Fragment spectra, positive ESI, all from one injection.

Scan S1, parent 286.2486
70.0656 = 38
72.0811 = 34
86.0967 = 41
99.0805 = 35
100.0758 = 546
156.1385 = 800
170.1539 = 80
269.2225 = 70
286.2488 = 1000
Ion C15H32N3O2+, likely [M+H]+ of C15H31N3O2; structure open. RT = 147 s.
Ranked candidates for C15H31N3O2 [M+H]+: CCCCCC(=O)NCCCCNCCCNC(C)=O (in silico) 9%; CC(=O)NCCCCNCCCNC(=O)C(C)C(C)C (in silico) 4%; CCCCCC(=O)NCCCNCCCCNC(C)=O (in silico) 4%; CC(=O)NCCCNCCCCNC(=O)C(C)C(C)C (in silico) 3%; something else 80%
Fragment ions: 286.2488 precursor; 269.2225 C15H29N2O2+ (loss of NH3); 170.1539 C10H20NO+ (loss of C5H12N2O); 156.1385 C9H18NO+ (loss of C6H14N2O); 100.0758 C5H10NO+ (loss of C10H22N2O); 99.0805 C6H11O+ (loss of C9H21N3O); 86.0967 C5H12N+; 72.0811 C4H10N+; 70.0656 C4H8N+

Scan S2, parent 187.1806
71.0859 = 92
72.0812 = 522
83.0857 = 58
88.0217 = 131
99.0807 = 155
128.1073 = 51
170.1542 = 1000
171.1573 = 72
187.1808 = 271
[M+H]+ of putrescine-C6:0 (C10H22N2O); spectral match. CCCCCC(=O)NCCCCN. RT = 105 s.
Fragment ions: 187.1808 precursor; 170.1542 C10H20NO+ (loss of NH3); 128.1073 C7H14NO+ from *CNC(=O)CCCCC; 99.0807 C6H11O+ from *C(=O)CCCCC; 83.0857 C6H11+ (loss of C4H12N2O); 72.0812 C4H10N+ from *CCCCN; 71.0859 C5H11+ from *CCCCC

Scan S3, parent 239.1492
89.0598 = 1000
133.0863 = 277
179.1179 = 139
Ion C10H23O6+, likely [M+H]+ of C10H22O6; structure open. Class: Organooxygen compounds. RT = 52 s.
Ranked candidates for C10H22O6 [M+H]+: pentaethylene glycol, OCCOCCOCCOCCOCCO 30%; something else 70%
Fragment ions: 133.0863 C6H13O3+ (loss of C4H10O3); 89.0598 C4H9O2+ (loss of C6H14O4)

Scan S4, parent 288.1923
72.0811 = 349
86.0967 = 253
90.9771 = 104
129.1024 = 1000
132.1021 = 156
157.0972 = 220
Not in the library, but it fragments like ValylIsoleucine (CCC(C)C(NC(=O)C(N)C(C)C)C(=O)O) offset by +57.0215 = +C2H3NO. That gives C13H25N3O4 ([M+H]+). The formula is firmer than the structure. RT = 128 s.
Fragment ions: 132.1021 C6H14NO2+ (loss of C7H12N2O2); 129.1024 C6H13N2O+ (loss of C7H13NO3); 86.0967 C5H12N+; 72.0811 C4H10N+

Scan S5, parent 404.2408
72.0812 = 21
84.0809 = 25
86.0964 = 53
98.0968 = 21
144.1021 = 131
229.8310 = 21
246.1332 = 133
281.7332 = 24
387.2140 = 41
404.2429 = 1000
Ion C21H35NNaO5+, likely [M+Na]+ of C21H35NO5; structure open. Another ion of the same compound would help confirm this. RT = 162 s.
Fragment ions: 404.2429 precursor; 387.2140 C21H32NaO5+ (loss of NH3); 246.1332 C11H20NO5+ (loss of C10H15Na); 144.1021 C7H14NO2+; 98.0968 C6H12N+; 86.0964 C5H12N+; 84.0809 C5H10N+; 72.0812 C4H10N+

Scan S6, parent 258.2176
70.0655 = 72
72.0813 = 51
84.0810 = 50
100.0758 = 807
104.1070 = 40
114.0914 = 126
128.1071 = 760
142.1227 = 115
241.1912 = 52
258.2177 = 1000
Ion C13H28N3O2+, likely [M+H]+ of C13H27N3O2; structure open. RT = 30 s.
Ranked candidates for C13H27N3O2 [M+H]+: CCCC(=O)NCCCCNCCCNC(C)=O (in silico) 12%; CCCC(=O)NCCCNCCCCNC(C)=O (in silico) 7%; something else 81%
Fragment ions: 258.2177 precursor; 241.1912 C13H25N2O2+ (loss of NH3); 142.1227 C8H16NO+ (loss of C5H12N2O); 128.1071 C7H14NO+ (loss of C6H14N2O); 114.0914 C6H12NO+ (loss of C7H16N2O); 104.1070 C5H14NO+ (loss of C8H14N2O); 100.0758 C5H10NO+ (loss of C8H18N2O); 84.0810 C5H10N+ (loss of C8H18N2O2); 72.0813 C4H10N+ (loss of C9H18N2O2); 70.0655 C4H8N+ (loss of C9H20N2O2)

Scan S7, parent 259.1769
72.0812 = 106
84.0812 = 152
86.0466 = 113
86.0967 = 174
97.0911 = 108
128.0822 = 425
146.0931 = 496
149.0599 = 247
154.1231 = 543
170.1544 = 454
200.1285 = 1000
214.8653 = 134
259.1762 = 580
Ion C11H23N4O3+, likely [M+H]+ of C11H22N4O3; structure open. Class: Carboxylic acids and derivatives. RT = 105 s.
Fragment ions: 259.1762 precursor; 200.1285 C10H18NO3+ (loss of CH5N3); 170.1544 C10H20NO+ (loss of CH3N3O2); 154.1231 C9H16NO+ (loss of C2H7N3O2); 146.0931 C5H12N3O2+ (loss of C6H11NO); 128.0822 C5H10N3O+ (loss of C6H13NO2); 86.0967 C5H12N+ (loss of C6H11N3O3); 84.0812 C5H10N+ (loss of C6H13N3O3); 72.0812 C4H10N+ (loss of C7H13N3O3)

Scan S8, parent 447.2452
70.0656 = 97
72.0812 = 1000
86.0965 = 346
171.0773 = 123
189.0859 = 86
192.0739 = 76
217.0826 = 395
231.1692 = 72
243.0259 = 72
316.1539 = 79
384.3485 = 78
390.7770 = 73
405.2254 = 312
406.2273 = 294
Ion C19H35N4O8+, likely [M+H]+ of C19H34N4O8; structure open. RT = 144 s.
Fragment ions: 316.1539 C18H22NO4+ (loss of CH13N3O4); 243.0259 C8H7N2O7+; 217.0826 C8H13N2O5+; 171.0773 C7H11N2O3+; 86.0965 C5H12N+; 72.0812 C4H10N+; 70.0656 C4H8N+

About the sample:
Sample origin: Rattus norvegicus
Mass spectrometer: Q Exactive
Preparation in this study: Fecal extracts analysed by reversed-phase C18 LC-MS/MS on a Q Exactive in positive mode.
Sample: treatment: prebiotic diet; material: feces; setting: normal light-dark cycle
Title: ONR Primary - Rat - fecal
Keywords: ONR, Stool, metabolomics, sleep, GNPS
